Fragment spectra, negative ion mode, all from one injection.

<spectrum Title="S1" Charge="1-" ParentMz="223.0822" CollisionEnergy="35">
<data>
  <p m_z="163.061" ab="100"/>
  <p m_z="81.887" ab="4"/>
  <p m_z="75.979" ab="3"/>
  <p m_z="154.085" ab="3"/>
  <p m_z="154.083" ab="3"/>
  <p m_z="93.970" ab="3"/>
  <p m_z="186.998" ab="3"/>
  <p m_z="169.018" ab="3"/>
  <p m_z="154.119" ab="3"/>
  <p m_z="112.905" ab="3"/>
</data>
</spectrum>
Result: Ion formula C8H15O7-; adduct and structure open. tR 7.5 min.
Peaks:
  163.061: C6H11O5- (C2H4O2 lost)

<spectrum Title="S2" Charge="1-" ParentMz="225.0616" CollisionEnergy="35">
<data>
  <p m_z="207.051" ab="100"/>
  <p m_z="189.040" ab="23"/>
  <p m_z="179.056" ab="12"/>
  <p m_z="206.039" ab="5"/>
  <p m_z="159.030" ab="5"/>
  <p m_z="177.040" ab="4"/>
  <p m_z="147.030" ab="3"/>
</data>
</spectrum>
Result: Ion formula C7H13O8-; adduct and structure open. tR 12.5 min.
Peaks:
  159.030: C6H7O5- (CH6O3 lost)
  177.040: C6H9O6- (CH4O2 lost)
  179.056: C6H11O6- (CH2O2 lost)
  189.040: C7H9O6- (2 H2O lost)
  207.051: C7H11O7- (H2O lost)

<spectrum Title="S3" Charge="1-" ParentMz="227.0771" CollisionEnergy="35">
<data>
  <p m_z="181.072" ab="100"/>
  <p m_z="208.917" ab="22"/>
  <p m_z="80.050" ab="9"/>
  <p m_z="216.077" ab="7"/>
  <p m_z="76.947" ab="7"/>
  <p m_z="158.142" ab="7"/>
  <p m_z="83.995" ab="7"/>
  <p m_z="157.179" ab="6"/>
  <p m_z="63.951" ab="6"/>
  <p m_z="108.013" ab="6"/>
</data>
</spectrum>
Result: Ion formula C7H15O8-; adduct and structure open. tR 6.2 min.
Peaks:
  181.072: C6H13O6- (CH2O2 lost)

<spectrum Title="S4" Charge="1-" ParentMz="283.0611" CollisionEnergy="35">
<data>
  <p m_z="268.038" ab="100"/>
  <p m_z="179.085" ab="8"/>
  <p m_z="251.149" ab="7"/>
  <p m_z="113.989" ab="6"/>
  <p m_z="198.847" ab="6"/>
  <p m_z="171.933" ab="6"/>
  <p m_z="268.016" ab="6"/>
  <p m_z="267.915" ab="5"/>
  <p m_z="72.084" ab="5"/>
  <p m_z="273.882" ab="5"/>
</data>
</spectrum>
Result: Ion C16H11O5-, likely [M-H]- of C16H12O5; structure open. tR 6.0 min.
Candidates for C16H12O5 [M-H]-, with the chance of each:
  12% Genkwanin, COc1cc(O)c2c(=O)cc(-c3ccc(O)cc3)oc2c1
  7% Acacetin, COc1ccc(-c2cc(=O)c3c(O)cc(O)cc3o2)cc1
  3% Oroxylin A, COc1c(O)cc2oc(-c3ccccc3)cc(=O)c2c1O
  3% wogonin, COc1c(O)cc(O)c2c(=O)cc(-c3ccccc3)oc12
  75% other
Peaks:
  268.038: C15H8O5-•

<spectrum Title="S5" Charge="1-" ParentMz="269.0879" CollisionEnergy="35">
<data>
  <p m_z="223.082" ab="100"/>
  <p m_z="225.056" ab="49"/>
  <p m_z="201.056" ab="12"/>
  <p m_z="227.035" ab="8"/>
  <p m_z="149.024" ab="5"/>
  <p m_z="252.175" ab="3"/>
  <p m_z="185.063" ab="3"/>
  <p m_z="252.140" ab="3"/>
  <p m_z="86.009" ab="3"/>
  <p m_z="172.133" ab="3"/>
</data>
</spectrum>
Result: Ion formula C9H17O9-; adduct and structure open. tR 8.6 min.
Peaks:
  149.024: C8H5O3-
  223.082: C8H15O7- (CH2O2 lost)

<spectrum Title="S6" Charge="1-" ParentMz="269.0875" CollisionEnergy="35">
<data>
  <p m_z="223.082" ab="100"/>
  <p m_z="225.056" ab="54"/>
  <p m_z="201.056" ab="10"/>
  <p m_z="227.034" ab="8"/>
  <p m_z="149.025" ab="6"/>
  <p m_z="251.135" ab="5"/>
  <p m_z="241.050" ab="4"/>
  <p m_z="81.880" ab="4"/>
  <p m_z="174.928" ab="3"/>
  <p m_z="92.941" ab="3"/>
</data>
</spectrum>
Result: Ion formula C9H17O9-; adduct and structure open. tR 7.7 min.
Peaks:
  149.025: C8H5O3-
  223.082: C8H15O7- (CH2O2 lost)

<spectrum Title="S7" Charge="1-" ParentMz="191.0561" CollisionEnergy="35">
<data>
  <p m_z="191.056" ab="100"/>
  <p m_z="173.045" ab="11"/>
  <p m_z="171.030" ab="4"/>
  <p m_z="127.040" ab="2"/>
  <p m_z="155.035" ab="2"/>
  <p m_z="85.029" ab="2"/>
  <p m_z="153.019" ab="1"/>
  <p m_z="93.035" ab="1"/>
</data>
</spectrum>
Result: Ion formula C7H11O6-; adduct and structure open. tR 13.7 min.
Peaks:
  85.029: C4H5O2-
  93.035: C6H5O- (CH6O5 lost)
  127.040: C6H7O3- (CH2O2 + H2O lost)
  155.035: C7H7O4- (2 H2O lost)
  173.045: C7H9O5- (H2O lost)
  191.056: C7H11O6- precursor

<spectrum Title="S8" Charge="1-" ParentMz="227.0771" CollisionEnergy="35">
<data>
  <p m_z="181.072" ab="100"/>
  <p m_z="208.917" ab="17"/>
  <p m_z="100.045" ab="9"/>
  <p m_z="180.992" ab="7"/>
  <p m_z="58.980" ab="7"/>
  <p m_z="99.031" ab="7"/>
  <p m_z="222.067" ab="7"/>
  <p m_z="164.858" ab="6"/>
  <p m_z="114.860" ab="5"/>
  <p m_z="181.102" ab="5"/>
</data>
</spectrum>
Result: Ion formula C7H15O8-; adduct and structure open. tR 8.7 min.
Peaks:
  181.072: C6H13O6- (CH2O2 lost)

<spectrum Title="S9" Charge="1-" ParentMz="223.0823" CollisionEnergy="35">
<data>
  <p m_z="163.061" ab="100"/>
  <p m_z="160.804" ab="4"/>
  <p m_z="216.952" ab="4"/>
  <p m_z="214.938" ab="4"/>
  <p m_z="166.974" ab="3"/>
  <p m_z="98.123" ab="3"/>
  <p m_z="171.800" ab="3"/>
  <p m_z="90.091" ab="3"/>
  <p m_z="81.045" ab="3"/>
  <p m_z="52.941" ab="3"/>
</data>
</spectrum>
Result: Ion formula C8H15O7-; adduct and structure open. tR 8.5 min.
Peaks:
  163.061: C6H11O5- (C2H4O2 lost)

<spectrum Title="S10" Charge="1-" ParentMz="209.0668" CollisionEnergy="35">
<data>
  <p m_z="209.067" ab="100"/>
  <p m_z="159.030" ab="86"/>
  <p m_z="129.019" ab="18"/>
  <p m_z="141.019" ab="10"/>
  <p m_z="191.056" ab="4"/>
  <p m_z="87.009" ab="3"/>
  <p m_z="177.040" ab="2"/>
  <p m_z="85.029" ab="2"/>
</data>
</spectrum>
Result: Ion C7H13O7-, likely [M-H]- of C7H14O7; structure open. tR 13.9 min.
Candidates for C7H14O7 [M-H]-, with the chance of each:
  15% 2,4,5,6-tetrahydroxy-3-methoxyhexanoic acid, COC(C(O)C(=O)O)C(O)C(O)CO (in silico)
  9% 1-methoxycyclohexane-1,2,3,4,5,6-hexol, COC1(O)C(O)C(O)C(O)C(O)C1O
  3% COC(CO)C(O)C(O)C(O)C(=O)O (in silico)
  73% other
Peaks:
  129.019: C5H5O4- (C2H8O3 lost)
  141.019: C6H5O4- (CH8O3 lost)
  159.030: C6H7O5- (CH6O2 lost)
  191.056: C7H11O6- (H2O lost)
  209.067: C7H13O7- precursor

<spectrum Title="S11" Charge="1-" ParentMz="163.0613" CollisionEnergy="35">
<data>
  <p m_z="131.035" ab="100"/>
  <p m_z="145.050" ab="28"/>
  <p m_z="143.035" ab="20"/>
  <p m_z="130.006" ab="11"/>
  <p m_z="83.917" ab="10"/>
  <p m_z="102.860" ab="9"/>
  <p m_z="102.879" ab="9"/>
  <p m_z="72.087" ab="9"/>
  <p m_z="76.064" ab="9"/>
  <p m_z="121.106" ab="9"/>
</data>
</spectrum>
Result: Ion formula C6H11O5-; adduct and structure open. tR 5.8 min.
Peaks:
  131.035: C5H7O4- (CH4O lost)
  145.050: C6H9O4- (H2O lost)

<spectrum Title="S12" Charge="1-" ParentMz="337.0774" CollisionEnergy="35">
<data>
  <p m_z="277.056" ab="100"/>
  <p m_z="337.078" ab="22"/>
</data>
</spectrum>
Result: Ion formula C12H17O11-; adduct and structure open. tR 14.1 min.
Peaks:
  277.056: C10H13O9- (C2H4O2 lost)
  337.078: C12H17O11- precursor

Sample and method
Listed for the study as a whole: Petroselinum crispum, blank sample
Mass spectrometer: LTQ-FT (Thermo Fisher Scientific)
Run details: treatment: greenhouse grown, 15N labeled; organism: Petroselinum crispum; cultivar: Paramount; tissue: shoot
Title: LC-MS analysis of parsley
Repository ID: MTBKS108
